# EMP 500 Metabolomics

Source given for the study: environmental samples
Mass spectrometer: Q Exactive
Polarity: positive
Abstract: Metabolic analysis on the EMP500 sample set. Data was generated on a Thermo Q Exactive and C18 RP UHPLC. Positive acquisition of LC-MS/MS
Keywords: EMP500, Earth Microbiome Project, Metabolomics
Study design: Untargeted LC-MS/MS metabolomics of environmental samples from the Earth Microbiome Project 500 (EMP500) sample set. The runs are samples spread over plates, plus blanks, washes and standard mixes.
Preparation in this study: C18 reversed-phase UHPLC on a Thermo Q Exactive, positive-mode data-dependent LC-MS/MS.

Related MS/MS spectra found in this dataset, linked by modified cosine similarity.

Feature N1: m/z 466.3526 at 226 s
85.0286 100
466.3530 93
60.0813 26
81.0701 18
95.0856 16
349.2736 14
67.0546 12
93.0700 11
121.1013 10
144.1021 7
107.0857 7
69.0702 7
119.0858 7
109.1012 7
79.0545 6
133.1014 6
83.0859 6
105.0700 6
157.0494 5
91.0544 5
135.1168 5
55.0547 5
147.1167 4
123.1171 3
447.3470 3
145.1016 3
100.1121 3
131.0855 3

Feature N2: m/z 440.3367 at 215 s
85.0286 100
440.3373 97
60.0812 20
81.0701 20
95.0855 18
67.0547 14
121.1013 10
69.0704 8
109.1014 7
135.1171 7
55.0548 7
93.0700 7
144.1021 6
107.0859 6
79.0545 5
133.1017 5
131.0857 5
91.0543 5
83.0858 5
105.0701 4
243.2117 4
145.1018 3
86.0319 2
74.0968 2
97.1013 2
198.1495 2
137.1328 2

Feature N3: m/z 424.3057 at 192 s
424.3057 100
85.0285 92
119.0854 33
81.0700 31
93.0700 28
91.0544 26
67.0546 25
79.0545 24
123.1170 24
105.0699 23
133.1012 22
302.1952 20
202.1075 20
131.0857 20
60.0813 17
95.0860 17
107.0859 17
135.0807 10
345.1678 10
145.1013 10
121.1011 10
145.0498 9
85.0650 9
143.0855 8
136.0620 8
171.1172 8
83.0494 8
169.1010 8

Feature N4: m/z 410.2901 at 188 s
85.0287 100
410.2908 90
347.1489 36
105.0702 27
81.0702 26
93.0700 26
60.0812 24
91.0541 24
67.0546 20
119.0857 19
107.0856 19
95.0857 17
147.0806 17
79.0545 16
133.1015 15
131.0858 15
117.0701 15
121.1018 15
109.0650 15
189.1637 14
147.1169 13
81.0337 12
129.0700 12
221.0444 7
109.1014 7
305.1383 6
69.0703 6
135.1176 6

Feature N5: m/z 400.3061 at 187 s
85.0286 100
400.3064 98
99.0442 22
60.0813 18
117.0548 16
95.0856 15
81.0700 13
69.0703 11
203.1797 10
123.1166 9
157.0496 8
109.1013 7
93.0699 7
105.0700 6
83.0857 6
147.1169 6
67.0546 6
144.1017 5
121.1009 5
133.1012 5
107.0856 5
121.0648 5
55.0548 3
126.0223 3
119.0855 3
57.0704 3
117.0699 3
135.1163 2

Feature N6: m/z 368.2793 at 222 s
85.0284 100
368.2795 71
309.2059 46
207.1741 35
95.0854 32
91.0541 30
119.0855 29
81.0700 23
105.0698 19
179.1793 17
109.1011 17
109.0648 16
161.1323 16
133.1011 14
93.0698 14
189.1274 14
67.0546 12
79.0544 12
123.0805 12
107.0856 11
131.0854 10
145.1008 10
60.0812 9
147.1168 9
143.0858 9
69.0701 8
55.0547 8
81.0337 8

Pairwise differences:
N2 to N1: +26.0160, +C2H2
N5 to N1: +66.0465, +C5H6
N4 to N1: +56.0625, +C4H8
N6 to N4: +42.0108, +C2H2O
N4 to N3: +14.0156, +CH2

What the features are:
N1: Assigned ions: 95.0856 C7H11+, 85.0286 C4H5O2+, 81.0701 C6H9+, 60.0813 C3H10N+. CAR 20:3;O, C27H47NO5, [M+H]+; acylcarnitine by its class-specific fragments.
N2: Peaks explained: 121.1013 C9H13+, 95.0855 C7H11+, 85.0286 C4H5O2+, 81.0701 C6H9+, 67.0547 C5H7+, 60.0812 C3H10N+. acylcarnitine; CAR 18:2;O; C25H45NO5; [M+H]+. Only the carbons, unsaturation and extra oxygens of the chain are known.
N5: Level 3: CAR 15:1;O | C22H41NO5 | [M+H]+.
N4: Lipid: CAR 16:3;O (C23H39NO5, [M+H]+).
N6: acylcarnitine; CAR 14:2; C21H37NO4; [M+H]+.
N3: acylcarnitine; CAR 17:3;O; C24H41NO5; [M+H]+.
